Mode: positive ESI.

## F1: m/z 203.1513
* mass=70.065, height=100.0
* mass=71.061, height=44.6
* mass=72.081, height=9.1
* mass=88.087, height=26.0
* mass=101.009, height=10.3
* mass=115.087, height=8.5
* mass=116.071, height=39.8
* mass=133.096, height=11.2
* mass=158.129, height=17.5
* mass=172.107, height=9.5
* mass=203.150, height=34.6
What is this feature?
Assigned ions: 71.061 C3H7N2+, 70.065 C4H8N+. Ion formula C8H19N4O2+; adduct and structure open. Confidence 0.92. Retention time: 14.5 min. Energy setting: 20.
Candidates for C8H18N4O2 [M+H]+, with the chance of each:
- 0.16 Symmetric dimethylarginine, CN=C(NC)NCCCC(N)C(=O)O
- 0.04 N,N-dimethylarginine, [H]N=C(NCCCC(N)C(=O)O)N(C)C
- 0.80 not listed

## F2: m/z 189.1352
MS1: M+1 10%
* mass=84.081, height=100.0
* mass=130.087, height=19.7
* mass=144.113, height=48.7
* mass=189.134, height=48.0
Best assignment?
Fragment formulas: 144.113 C6H14N3O+, 130.087 C6H12NO2+, 84.081 C5H10N+. Ion formula C7H17N4O2+; adduct and structure open. Likely class: Carboxylic acids and derivatives. Confidence 1.00. Retention time: 16.5 min. Energy setting: 20.

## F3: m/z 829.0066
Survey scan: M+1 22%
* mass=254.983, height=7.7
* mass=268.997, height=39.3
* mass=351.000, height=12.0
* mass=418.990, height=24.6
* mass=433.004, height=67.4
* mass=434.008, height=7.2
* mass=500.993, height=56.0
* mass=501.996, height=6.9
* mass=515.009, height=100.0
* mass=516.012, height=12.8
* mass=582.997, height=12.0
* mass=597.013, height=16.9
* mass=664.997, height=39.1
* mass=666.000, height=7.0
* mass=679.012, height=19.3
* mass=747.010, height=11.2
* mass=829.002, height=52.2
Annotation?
Unassigned. Retention time: 17.4 min. Energy setting: 20.

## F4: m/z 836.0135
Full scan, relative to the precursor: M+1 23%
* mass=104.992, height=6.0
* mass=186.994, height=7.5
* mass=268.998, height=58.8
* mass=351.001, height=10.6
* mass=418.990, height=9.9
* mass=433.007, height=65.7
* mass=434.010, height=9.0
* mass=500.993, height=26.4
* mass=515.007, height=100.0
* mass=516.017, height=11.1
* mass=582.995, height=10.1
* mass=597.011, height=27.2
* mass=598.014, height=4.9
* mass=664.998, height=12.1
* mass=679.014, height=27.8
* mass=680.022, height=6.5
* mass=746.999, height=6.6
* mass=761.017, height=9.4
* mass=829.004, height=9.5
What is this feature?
No annotation. Retention time: 17.4 min. Energy setting: 20.

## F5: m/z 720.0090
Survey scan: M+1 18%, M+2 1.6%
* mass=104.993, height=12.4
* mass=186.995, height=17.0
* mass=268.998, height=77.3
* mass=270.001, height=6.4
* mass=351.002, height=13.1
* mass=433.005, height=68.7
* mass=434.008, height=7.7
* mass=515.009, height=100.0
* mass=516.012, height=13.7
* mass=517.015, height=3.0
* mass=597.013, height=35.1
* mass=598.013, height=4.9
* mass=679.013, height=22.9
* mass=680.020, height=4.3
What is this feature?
Not annotated. Retention time: 17.5 min. Energy setting: 20.

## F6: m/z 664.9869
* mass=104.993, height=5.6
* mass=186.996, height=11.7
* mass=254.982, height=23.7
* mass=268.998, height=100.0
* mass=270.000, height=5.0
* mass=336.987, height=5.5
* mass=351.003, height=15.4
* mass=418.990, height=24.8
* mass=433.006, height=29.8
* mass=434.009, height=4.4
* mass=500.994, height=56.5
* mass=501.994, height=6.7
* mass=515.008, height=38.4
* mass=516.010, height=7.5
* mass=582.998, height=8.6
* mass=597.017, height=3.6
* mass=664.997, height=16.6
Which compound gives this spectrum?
No confident match or formula. Retention time: 17.6 min. Energy setting: 20.

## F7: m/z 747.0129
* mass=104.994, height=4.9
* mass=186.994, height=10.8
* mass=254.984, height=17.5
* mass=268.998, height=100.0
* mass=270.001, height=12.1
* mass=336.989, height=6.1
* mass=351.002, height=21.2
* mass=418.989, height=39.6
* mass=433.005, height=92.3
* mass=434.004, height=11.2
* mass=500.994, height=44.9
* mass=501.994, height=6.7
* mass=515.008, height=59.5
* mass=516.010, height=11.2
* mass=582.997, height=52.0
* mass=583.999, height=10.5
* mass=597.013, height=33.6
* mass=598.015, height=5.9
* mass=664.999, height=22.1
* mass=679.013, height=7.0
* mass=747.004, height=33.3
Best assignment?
Unassigned. Retention time: 17.6 min. Energy setting: 20.

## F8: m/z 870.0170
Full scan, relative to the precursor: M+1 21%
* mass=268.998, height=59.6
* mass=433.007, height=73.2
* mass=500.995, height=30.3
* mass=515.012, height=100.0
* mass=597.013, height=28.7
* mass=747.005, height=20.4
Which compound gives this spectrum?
Not annotated. Retention time: 17.8 min. Energy setting: 20.

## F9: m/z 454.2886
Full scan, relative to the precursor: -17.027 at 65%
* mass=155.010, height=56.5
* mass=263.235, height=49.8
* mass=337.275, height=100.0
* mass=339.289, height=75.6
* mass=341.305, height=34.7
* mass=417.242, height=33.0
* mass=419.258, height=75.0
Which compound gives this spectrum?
Ion formula C21H45NO7P+; adduct and structure open. Likely class: Glycerophospholipids. Confidence 0.90. Retention time: 27.7 min. Energy setting: 20.

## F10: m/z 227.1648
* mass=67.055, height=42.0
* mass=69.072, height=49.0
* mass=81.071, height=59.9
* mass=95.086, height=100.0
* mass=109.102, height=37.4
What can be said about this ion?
Fragments: 109.102 C8H13+, 95.086 C7H11+, 81.071 C6H9+, 69.072 C5H9+, 67.055 C5H7+. Ion formula C13H23O3+; adduct and structure open. Confidence 0.95. Retention time: 30.5 min. Energy setting: 20.
Candidates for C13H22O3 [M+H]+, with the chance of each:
- 0.22 Fresh decan-2-one, CC1CCC(C(C)C)C2(C1)OC(=O)C(C)O2
- 0.78 not listed

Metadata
Source: Homo sapiens
MS platform: Bruker Impact II QqTOF
Study design: Serum metabolomics of adults with NAFLD-related cirrhosis, grouped as compensated or decompensated at baseline. The study asks whether serum metabolic signatures support gut microbial signatures of hepatic decompensation.
Sample: method: HILIC; SeQuant ZIC-pHILIC Column; Bruker Impact II QqTOF; clinical group: compensated NAFLD-related cirrhosis; material: serum; chromatography: HILIC; SeQuant ZIC-pHILIC Column
Title: Cirrhosis-related metabolomics study
